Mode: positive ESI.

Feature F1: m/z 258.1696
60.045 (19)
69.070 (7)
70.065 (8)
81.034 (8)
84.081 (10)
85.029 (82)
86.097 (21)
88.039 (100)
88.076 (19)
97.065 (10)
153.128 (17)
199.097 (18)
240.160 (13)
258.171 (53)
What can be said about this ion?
Level 3: CAR 6:1 | C13H23NO4 | [M+H]+. The chain is known only by its carbons and double bonds. RT 1.7 min.
Fragment ions: 60.045 C2H6NO+; 69.070 C5H9+; 70.065 C4H8N+; 81.034 C5H5O+; 84.081 C5H10N+; 85.029 C4H5O2+; 86.097 C5H12N+; 88.039 C3H6NO2+; 88.076 C4H10NO+; 97.065 C6H9O+; 153.128 C10H17O+; 199.097 C10H15O4+; 240.160 C13H22NO3+; 258.171 precursor

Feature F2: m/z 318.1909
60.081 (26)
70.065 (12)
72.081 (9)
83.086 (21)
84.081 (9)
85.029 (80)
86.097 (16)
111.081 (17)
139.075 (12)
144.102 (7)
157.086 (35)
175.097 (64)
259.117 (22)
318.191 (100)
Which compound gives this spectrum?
[M+H]+ of CAR 8:1;O2, C15H27NO6 (rule-based lipid annotation). RT 1.7 min.
Fragment ions: 60.081 C3H10N+; 70.065 C4H8N+; 72.081 C4H10N+; 83.086 C6H11+; 84.081 C5H10N+; 85.029 C4H5O2+; 86.097 C5H12N+; 111.081 C7H11O+; 139.075 C8H11O2+; 144.102 C7H14NO2+; 157.086 C8H13O3+; 175.097 C8H15O4+; 259.117 C12H19O6+; 318.191 precursor

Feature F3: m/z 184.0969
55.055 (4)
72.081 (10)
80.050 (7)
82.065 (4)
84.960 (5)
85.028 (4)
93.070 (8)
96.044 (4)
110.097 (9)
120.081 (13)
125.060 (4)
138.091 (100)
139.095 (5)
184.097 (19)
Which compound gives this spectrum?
C9H14NO3+; most likely C9H13NO3 as [M+H]+. No structure assigned. RT 1.8 min.
Fragment ions: 72.081 C4H10N+; 80.050 C5H6N+; 93.070 C7H9+; 110.097 C7H12N+; 120.081 C8H10N+; 138.091 C8H12NO+; 184.097 precursor

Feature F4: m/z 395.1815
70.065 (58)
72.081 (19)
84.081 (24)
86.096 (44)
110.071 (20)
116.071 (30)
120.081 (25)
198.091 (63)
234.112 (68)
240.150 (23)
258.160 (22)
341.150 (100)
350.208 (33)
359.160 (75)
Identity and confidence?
Composition C19H27N2O7+; not identified further. RT 1.8 min.
Fragment ions: 70.065 C4H8N+; 72.081 C4H10N+; 84.081 C5H10N+; 86.096 C5H12N+; 116.071 C5H10NO2+; 120.081 C8H10N+; 198.091 C13H12NO+; 234.112 C13H16NO3+; 240.150 C17H20O+•; 258.160 C17H22O2+•; 341.150 C19H21N2O4+; 359.160 C19H23N2O5+

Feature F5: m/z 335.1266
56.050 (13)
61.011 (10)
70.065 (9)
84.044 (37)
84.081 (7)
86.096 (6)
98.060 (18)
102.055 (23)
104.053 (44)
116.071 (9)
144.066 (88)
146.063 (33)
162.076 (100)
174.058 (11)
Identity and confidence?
C13H23N2O6S+; most likely C13H22N2O6S as [M+H]+. No structure assigned. RT 1.8 min.
Fragment ions: 56.050 C3H6N+; 61.011 C2H5S+; 70.065 C4H8N+; 84.044 C4H6NO+; 84.081 C5H10N+; 86.096 C5H12N+; 98.060 C5H8NO+; 102.055 C4H8NO2+; 104.053 C4H10NS+; 116.071 C5H10NO2+; 144.066 C6H10NO3+; 146.063 C6H12NOS+; 162.076 C6H12NO4+; 174.058 C7H12NO2S+
Possible structures for C13H22N2O6S [M+H]+ (probability): COC(=O)C(CCC(=O)O)NC(=O)C(CCSC)NC(C)=O (in silico) 0.20; none of these 0.80

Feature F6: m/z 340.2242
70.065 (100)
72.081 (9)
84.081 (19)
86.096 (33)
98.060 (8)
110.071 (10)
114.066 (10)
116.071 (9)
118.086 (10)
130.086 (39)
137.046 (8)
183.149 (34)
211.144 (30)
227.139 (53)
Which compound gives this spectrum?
C17H30N3O4+; most likely C17H29N3O4 as [M+H]+. No structure assigned. RT 1.8 min.
Fragment ions: 70.065 C4H8N+; 72.081 C4H10N+; 84.081 C5H10N+; 86.096 C5H12N+; 98.060 C5H8NO+; 110.071 C5H8N3+; 114.066 C4H8N3O+; 116.071 C5H10NO2+; 118.086 C5H12NO2+; 130.086 C6H12NO2+; 183.149 C10H19N2O+; 211.144 C11H19N2O2+; 227.139 C11H19N2O3+

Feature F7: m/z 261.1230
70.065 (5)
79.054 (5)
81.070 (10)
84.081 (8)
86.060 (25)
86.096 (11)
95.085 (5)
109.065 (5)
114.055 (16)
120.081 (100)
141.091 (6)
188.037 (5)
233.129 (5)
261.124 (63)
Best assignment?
C14H17N2O3+; most likely C14H16N2O3 as [M+H]+. No structure assigned. RT 1.8 min.
Fragment ions: 70.065 C4H8N+; 79.054 C6H7+; 81.070 C6H9+; 84.081 C5H10N+; 86.060 C4H8NO+; 86.096 C5H12N+; 95.085 C7H11+; 109.065 C7H9O+; 114.055 C5H8NO2+; 120.081 C8H10N+; 141.091 C8H13O2+; 233.129 C13H17N2O2+; 261.124 precursor
Possible structures for C14H16N2O3 [M+H]+ (probability): cyclo(Phe-4-Hyp), O=C1C(Cc2ccccc2)N=C(O)C2CC(O)CN12 0.34; cyclo(-L-Phe-D-6-Hyp), O=C1C(Cc2ccccc2)N=C(O)C2(O)CCCN12 0.24; none of these 0.42

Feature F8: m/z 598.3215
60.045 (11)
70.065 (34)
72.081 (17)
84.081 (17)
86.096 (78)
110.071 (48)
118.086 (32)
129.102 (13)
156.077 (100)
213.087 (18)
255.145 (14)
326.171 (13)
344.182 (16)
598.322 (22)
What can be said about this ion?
C26H44N7O9+; most likely C26H43N7O9 as [M+H]+. No structure assigned. RT 1.8 min.
Fragment ions: 60.045 C2H6NO+; 70.065 C4H8N+; 72.081 C4H10N+; 84.081 C5H10N+; 86.096 C5H12N+; 110.071 C5H8N3+; 118.086 C5H12NO2+; 129.102 C6H13N2O+; 156.077 C6H10N3O2+; 213.087 C9H13N2O4+; 598.322 precursor

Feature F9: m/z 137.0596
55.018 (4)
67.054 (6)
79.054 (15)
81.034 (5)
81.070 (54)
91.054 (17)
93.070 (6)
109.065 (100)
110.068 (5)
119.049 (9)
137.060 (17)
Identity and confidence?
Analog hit: 4-Methylcatechol | Cc1ccc(O)c(O)c1 | [M+H]+ | delta +12.0000 | +C. Ion C8H9O2+, neutral C8H8O2. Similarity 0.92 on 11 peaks. RT 1.8 min.
Fragment ions: 55.018 C3H3O+; 67.054 C5H7+; 79.054 C6H7+; 81.034 C5H5O+; 81.070 C6H9+; 91.054 C7H7+; 93.070 C7H9+; 109.065 C7H9O+; 119.049 C8H7O+; 137.060 precursor

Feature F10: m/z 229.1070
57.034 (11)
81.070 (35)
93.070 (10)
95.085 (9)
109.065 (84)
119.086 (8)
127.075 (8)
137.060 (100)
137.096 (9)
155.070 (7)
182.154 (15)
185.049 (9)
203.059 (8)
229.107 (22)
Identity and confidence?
C11H17O5+; most likely C11H16O5 as [M+H]+. No structure assigned. RT 1.8 min.
Fragment ions: 57.034 C3H5O+; 81.070 C6H9+; 93.070 C7H9+; 95.085 C7H11+; 109.065 C7H9O+; 119.086 C9H11+; 127.075 C7H11O2+; 137.060 C8H9O2+; 137.096 C9H13O+; 155.070 C8H11O3+; 229.107 precursor

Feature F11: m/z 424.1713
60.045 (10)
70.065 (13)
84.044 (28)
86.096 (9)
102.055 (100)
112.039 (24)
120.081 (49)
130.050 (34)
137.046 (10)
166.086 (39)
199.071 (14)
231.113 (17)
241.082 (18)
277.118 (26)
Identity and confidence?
C19H26N3O8+; most likely C19H25N3O8 as [M+H]+. No structure assigned. RT 1.9 min.
Fragment ions: 60.045 C2H6NO+; 70.065 C4H8N+; 84.044 C4H6NO+; 86.096 C5H12N+; 102.055 C4H8NO2+; 112.039 C5H6NO2+; 120.081 C8H10N+; 130.050 C5H8NO3+; 166.086 C9H12NO2+; 199.071 C8H11N2O4+; 231.113 C13H15N2O2+; 241.082 C10H13N2O5+; 277.118 C14H17N2O4+
Possible structures for C19H25N3O8 [M+H]+ (probability): Glu-Glu-Phe, NC(CCC(=O)O)C(=O)NC(CCC(=O)O)C(=O)NC(Cc1ccccc1)C(=O)O 0.23; Glu-Phe-Glu, NC(CCC(=O)O)C(=O)NC(Cc1ccccc1)C(=O)NC(CCC(=O)O)C(=O)O 0.06; none of these 0.71

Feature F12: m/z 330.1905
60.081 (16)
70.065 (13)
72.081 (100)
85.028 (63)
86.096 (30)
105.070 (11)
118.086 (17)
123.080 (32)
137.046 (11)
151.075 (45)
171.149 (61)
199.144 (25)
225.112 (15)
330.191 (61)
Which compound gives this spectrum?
[M+H]+ of CAR 9:2;O2, C16H27NO6 (rule-based lipid annotation). Only the carbons, unsaturation and extra oxygens of the chain are known. RT 1.9 min.
Fragment ions: 60.081 C3H10N+; 70.065 C4H8N+; 72.081 C4H10N+; 85.028 C4H5O2+; 86.096 C5H12N+; 105.070 C8H9+; 118.086 C5H12NO2+; 123.080 C8H11O+; 151.075 C9H11O2+; 225.112 C12H17O4+; 330.191 precursor

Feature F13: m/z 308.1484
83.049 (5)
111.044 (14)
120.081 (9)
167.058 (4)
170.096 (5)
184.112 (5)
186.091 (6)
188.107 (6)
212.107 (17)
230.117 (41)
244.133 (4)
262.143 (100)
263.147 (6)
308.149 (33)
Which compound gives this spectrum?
C16H22NO5+; most likely C16H21NO5 as [M+H]+. No structure assigned. RT 1.9 min.
Fragment ions: 83.049 C5H7O+; 111.044 C6H7O2+; 120.081 C8H10N+; 170.096 C12H12N+; 184.112 C13H14N+; 186.091 C12H12NO+; 188.107 C12H14NO+; 212.107 C14H14NO+; 230.117 C14H16NO2+; 244.133 C15H18NO2+; 262.143 C15H20NO3+; 308.149 precursor

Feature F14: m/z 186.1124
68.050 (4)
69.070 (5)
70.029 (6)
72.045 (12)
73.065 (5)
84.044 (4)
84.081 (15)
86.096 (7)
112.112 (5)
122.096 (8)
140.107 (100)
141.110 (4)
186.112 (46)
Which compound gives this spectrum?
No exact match. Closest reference: 2-methyl-2-(piperidin-1-yl)propanoic acid, CC(C)(C(=O)O)N1CCCCC1 ([M+H]+ 172.1332), shifted by +13.9793 (+O -H2). So [M+H]+ of C9H15NO3. The formula is firmer than the structure. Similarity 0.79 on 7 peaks. RT 1.9 min.
Fragment ions: 69.070 C5H9+; 70.029 C3H4NO+; 72.045 C3H6NO+; 84.044 C4H6NO+; 84.081 C5H10N+; 86.096 C5H12N+; 140.107 C8H14NO+; 186.112 precursor

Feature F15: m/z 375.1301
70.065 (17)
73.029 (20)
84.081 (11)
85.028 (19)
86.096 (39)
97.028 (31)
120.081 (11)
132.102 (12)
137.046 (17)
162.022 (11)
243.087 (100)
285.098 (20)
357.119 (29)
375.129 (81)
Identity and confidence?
C17H19N4O6+; most likely C17H18N4O6 as [M+H]+. No structure assigned. RT 1.9 min.
Fragment ions: 70.065 C4H8N+; 73.029 C3H5O2+; 84.081 C5H10N+; 85.028 C4H5O2+; 86.096 C5H12N+; 97.028 C5H5O2+; 120.081 C8H10N+; 137.046 C5H5N4O+; 243.087 C12H11N4O2+; 285.098 C14H13N4O3+; 357.119 C17H17N4O5+; 375.129 precursor
Possible structures for C17H18N4O6 [M+H]+ (probability): Vitamin B2 aldehyde, Cc1cc2nc3c(=O)[nH]c(=O)nc-3n(CC(O)C(O)C(O)C=O)c2cc1C 0.30; Cc1cc2nc3c(=O)[nH]c(=O)nc-3n(CC3OC(O)C(O)C3O)c2cc1C 0.14; none of these 0.56

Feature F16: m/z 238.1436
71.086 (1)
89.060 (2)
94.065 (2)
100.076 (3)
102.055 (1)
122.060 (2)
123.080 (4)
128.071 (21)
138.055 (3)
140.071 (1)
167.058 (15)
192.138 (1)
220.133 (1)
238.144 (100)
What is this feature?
C13H20NO3+; most likely C13H19NO3 as [M+H]+. No structure assigned. RT 1.9 min.
Fragment ions: 71.086 C5H11+; 94.065 C6H8N+; 100.076 C5H10NO+; 102.055 C4H8NO2+; 122.060 C7H8NO+; 123.080 C8H11O+; 128.071 C6H10NO2+; 138.055 C7H8NO2+; 140.071 C7H10NO2+; 167.058 C8H9NO3+•; 192.138 C12H18NO+; 220.133 C13H18NO2+; 238.144 precursor

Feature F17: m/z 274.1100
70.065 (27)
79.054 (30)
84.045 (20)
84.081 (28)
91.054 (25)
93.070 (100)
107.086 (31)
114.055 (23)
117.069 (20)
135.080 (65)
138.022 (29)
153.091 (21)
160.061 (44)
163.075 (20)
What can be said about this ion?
Tentative composition C12H20NO4S+. RT 1.9 min.
Fragment ions: 70.065 C4H8N+; 79.054 C6H7+; 84.045 C4H6NO+; 84.081 C5H10N+; 91.054 C7H7+; 93.070 C7H9+; 107.086 C8H11+; 114.055 C5H8NO2+; 117.069 C9H9+; 135.080 C9H11O+; 138.022 C3H8NO3S+; 153.091 C9H13O2+; 160.061 C6H10NO4+; 163.075 C10H11O2+

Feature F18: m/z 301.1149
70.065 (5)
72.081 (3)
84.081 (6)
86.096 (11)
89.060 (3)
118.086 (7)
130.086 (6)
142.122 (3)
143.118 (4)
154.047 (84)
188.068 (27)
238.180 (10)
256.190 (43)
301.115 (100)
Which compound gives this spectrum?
C14H18N2NaO4+; most likely C14H18N2O4 as [M+Na]+. No structure assigned. RT 2.0 min.
Fragment ions: 70.065 C4H8N+; 72.081 C4H10N+; 84.081 C5H10N+; 86.096 C5H12N+; 118.086 C5H12NO2+; 130.086 C6H12NO2+; 143.118 C7H15N2O+; 154.047 C5H9NNaO3+; 188.068 C9H11NNaO2+; 301.115 precursor
Possible structures for C14H18N2O4 [M+Na]+ (probability): 2-(2-acetamidopropanoylamino)-3-phenylpropanoic acid, CC(=O)NC(C)C(=O)NC(Cc1ccccc1)C(=O)O 0.31; none of these 0.69

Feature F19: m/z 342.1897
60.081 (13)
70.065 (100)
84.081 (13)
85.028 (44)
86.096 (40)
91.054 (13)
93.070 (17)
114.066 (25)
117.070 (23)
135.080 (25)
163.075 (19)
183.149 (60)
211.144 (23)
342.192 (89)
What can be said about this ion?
[M+H]+ of CAR 10:3;O2, C17H27NO6 (rule-based lipid annotation). The places of the oxygens and of any double bond are not determined. RT 2.0 min.
Fragment ions: 60.081 C3H10N+; 70.065 C4H8N+; 84.081 C5H10N+; 85.028 C4H5O2+; 86.096 C5H12N+; 91.054 C7H7+; 93.070 C7H9+; 117.070 C9H9+; 135.080 C9H11O+; 163.075 C10H11O2+; 342.192 precursor

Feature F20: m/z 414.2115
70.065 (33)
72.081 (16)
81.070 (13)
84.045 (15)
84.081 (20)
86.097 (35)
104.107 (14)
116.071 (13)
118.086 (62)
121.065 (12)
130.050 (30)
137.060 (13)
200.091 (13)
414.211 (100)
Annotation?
Tentative composition C20H32NO8+. RT 2.0 min.
Fragment ions: 70.065 C4H8N+; 72.081 C4H10N+; 81.070 C6H9+; 84.045 C4H6NO+; 84.081 C5H10N+; 86.097 C5H12N+; 104.107 C5H14NO+; 116.071 C5H10NO2+; 118.086 C5H12NO2+; 121.065 C8H9O+; 130.050 C5H8NO3+; 137.060 C8H9O2+; 200.091 C9H14NO4+; 414.211 precursor

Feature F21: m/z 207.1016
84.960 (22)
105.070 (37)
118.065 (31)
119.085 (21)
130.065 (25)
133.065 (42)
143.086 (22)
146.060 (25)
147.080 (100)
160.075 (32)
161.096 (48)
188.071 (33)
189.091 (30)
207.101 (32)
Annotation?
Composition C12H15O3+; not identified further. RT 2.1 min.
Fragment ions: 105.070 C8H9+; 119.085 C9H11+; 133.065 C9H9O+; 143.086 C11H11+; 147.080 C10H11O+; 161.096 C11H13O+; 189.091 C12H13O2+; 207.101 precursor

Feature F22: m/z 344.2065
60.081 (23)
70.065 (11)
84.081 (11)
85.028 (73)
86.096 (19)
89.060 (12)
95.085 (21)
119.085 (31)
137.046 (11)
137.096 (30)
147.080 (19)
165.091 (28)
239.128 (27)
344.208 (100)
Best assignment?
[M+H]+ of CAR 10:2;O2, C17H29NO6 (rule-based lipid annotation). The places of the oxygens and of any double bond are not determined. RT 2.1 min.
Fragment ions: 60.081 C3H10N+; 70.065 C4H8N+; 84.081 C5H10N+; 85.028 C4H5O2+; 86.096 C5H12N+; 89.060 C4H9O2+; 95.085 C7H11+; 119.085 C9H11+; 137.096 C9H13O+; 147.080 C10H11O+; 165.091 C10H13O2+; 239.128 C13H19O4+; 344.208 precursor

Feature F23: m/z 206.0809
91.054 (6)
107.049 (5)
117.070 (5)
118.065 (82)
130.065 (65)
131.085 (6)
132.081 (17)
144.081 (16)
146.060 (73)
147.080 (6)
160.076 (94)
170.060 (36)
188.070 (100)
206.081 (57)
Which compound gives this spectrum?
[M+H]+, C11H11NO3, OC(=O)C(O)Cc1c[nH]c2ccccc12, Indolelactic acid [level 2] Stereochemistry is not determined. RT 2.1 min.
Fragment ions: 117.070 C9H9+; 118.065 C8H8N+ (piece *c1c[nH]c2ccccc12); 130.065 C9H8N+ indolylmethyl (quinolinium); 132.081 C9H10N+ (piece *Cc1c[nH]c2ccccc12); 144.081 C10H10N+; 146.060 C9H8NO+; 160.076 C10H10NO+; 170.060 C11H8NO+; 188.070 C11H10NO2+; 206.081 precursor

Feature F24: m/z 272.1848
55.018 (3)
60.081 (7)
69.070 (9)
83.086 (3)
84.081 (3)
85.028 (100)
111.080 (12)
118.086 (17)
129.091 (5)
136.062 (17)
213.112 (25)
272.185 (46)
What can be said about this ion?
[M+H]+ of CAR 7:1, C14H25NO4 (rule-based lipid annotation). The chain is known only by its carbons and double bonds. RT 2.1 min.
Fragment ions: 60.081 C3H10N+; 69.070 C5H9+; 85.028 C4H5O2+; 111.080 C7H11O+; 118.086 C5H12NO2+; 129.091 C7H13O2+; 213.112 C11H17O4+; 272.185 precursor

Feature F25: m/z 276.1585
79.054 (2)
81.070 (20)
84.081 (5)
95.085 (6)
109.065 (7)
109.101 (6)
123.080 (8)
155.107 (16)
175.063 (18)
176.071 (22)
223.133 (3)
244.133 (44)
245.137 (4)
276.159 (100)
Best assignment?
Tentative composition C16H22NO3+. RT 2.1 min.
Fragment ions: 79.054 C6H7+; 81.070 C6H9+; 84.081 C5H10N+; 95.085 C7H11+; 109.065 C7H9O+; 109.101 C8H13+; 123.080 C8H11O+; 155.107 C9H15O2+; 175.063 C10H9NO2+•; 176.071 C10H10NO2+; 223.133 C13H19O3+; 244.133 C15H18NO2+; 276.159 precursor

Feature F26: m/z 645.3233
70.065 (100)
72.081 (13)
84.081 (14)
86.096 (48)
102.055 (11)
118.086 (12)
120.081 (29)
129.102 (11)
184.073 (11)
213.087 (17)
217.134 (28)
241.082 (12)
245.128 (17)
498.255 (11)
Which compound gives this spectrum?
C31H45N6O9+; most likely C31H44N6O9 as [M+H]+. No structure assigned. RT 2.2 min.
Fragment ions: 70.065 C4H8N+; 72.081 C4H10N+; 84.081 C5H10N+; 86.096 C5H12N+; 102.055 C4H8NO2+; 118.086 C5H12NO2+; 120.081 C8H10N+; 129.102 C6H13N2O+; 184.073 C9H12O4+•; 213.087 C9H13N2O4+; 217.134 C13H17N2O+; 241.082 C10H13N2O5+; 245.128 C14H17N2O2+; 498.255 C22H36N5O8+
Possible structures for C31H44N6O9 [M+H]+ (probability): CC(NC(=O)C(NC(=O)C(CC(=O)O)NC(=O)C1CCCN1C(=O)C1CCCN1C(=O)C(N)Cc1ccccc1)C(C)C)C(=O)O (in silico) 0.12; none of these 0.88

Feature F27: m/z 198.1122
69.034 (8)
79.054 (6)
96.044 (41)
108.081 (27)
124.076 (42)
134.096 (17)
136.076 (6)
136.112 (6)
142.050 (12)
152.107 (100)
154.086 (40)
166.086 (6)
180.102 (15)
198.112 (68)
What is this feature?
C10H16NO3+; most likely C10H15NO3 as [M+H]+. No structure assigned. RT 2.2 min.
Fragment ions: 69.034 C4H5O+; 79.054 C6H7+; 96.044 C5H6NO+; 108.081 C7H10N+; 124.076 C7H10NO+; 134.096 C9H12N+; 136.076 C8H10NO+; 136.112 C9H14N+; 142.050 C6H8NO3+; 152.107 C9H14NO+; 154.086 C8H12NO2+; 166.086 C9H12NO2+; 180.102 C10H14NO2+; 198.112 precursor

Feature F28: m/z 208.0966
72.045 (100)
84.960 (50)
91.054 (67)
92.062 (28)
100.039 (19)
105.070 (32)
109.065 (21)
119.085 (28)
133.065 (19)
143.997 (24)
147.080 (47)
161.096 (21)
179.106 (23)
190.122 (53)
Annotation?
Composition C11H14NO3+; not identified further. Another ion of the same compound would help confirm this. RT 2.3 min.
Fragment ions: 72.045 C3H6NO+; 91.054 C7H7+; 92.062 C7H8+•; 100.039 C4H6NO2+; 105.070 C8H9+; 109.065 C7H9O+; 119.085 C9H11+; 133.065 C9H9O+; 147.080 C10H11O+

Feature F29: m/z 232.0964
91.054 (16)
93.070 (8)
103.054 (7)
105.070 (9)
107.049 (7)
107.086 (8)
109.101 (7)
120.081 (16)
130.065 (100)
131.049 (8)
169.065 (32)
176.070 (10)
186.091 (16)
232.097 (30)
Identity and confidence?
Composition C13H14NO3+; not identified further. RT 2.3 min.
Fragment ions: 91.054 C7H7+; 93.070 C7H9+; 103.054 C8H7+; 105.070 C8H9+; 107.049 C7H7O+; 107.086 C8H11+; 120.081 C8H10N+; 130.065 C9H8N+; 131.049 C9H7O+; 169.065 C12H9O+; 176.070 C10H10NO2+; 186.091 C12H12NO+; 232.097 precursor

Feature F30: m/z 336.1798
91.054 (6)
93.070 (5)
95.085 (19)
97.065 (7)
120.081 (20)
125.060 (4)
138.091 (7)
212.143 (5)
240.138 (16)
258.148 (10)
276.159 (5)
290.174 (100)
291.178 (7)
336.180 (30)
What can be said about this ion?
C18H26NO5+; most likely C18H25NO5 as [M+H]+. No structure assigned. RT 2.3 min.
Fragment ions: 91.054 C7H7+; 93.070 C7H9+; 95.085 C7H11+; 97.065 C6H9O+; 120.081 C8H10N+; 125.060 C7H9O2+; 138.091 C8H12NO+; 212.143 C15H18N+; 240.138 C16H18NO+; 258.148 C16H20NO2+; 276.159 C16H22NO3+; 290.174 C17H24NO3+; 336.180 precursor

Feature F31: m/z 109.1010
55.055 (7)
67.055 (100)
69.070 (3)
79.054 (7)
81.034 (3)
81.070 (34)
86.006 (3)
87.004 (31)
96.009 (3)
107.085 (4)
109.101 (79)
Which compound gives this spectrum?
Composition C8H13+; not identified further. RT 2.4 min.
Fragment ions: 55.055 C4H7+; 67.055 C5H7+; 79.054 C6H7+; 81.070 C6H9+; 109.101 precursor

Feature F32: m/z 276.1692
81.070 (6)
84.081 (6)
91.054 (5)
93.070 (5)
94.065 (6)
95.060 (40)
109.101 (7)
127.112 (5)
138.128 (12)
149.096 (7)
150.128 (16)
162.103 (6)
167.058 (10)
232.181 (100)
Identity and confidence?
Composition C15H22N3O2+; not identified further. RT 2.5 min.
Fragment ions: 81.070 C6H9+; 84.081 C5H10N+; 91.054 C7H7+; 93.070 C7H9+; 94.065 C6H8N+; 95.060 C5H7N2+; 109.101 C8H13+; 127.112 C8H15O+; 138.128 C9H16N+; 149.096 C10H13O+; 150.128 C10H16N+; 162.103 C9H12N3+; 232.181 C14H22N3+
Possible structures for C15H21N3O2 [M+H]+ (probability): CCCCCc1cccn1C(Cc1cnc[nH]1)C(=O)O (in silico) 0.12; none of these 0.88

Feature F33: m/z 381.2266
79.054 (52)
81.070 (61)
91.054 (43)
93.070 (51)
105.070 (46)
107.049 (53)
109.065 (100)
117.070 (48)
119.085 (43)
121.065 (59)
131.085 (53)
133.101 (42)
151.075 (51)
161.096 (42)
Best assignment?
C21H33O6+; most likely C21H32O6 as [M+H]+. No structure assigned. RT 2.5 min.
Fragment ions: 79.054 C6H7+; 81.070 C6H9+; 91.054 C7H7+; 93.070 C7H9+; 105.070 C8H9+; 107.049 C7H7O+; 109.065 C7H9O+; 117.070 C9H9+; 119.085 C9H11+; 121.065 C8H9O+; 131.085 C10H11+; 133.101 C10H13+; 151.075 C9H11O2+; 161.096 C11H13O+

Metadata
Source given for the study: environmental samples
Instrument: Q Exactive
Preparation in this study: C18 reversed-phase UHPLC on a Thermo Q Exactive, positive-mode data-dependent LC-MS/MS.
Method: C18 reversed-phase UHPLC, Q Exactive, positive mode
Title: EMP 500 Metabolomics
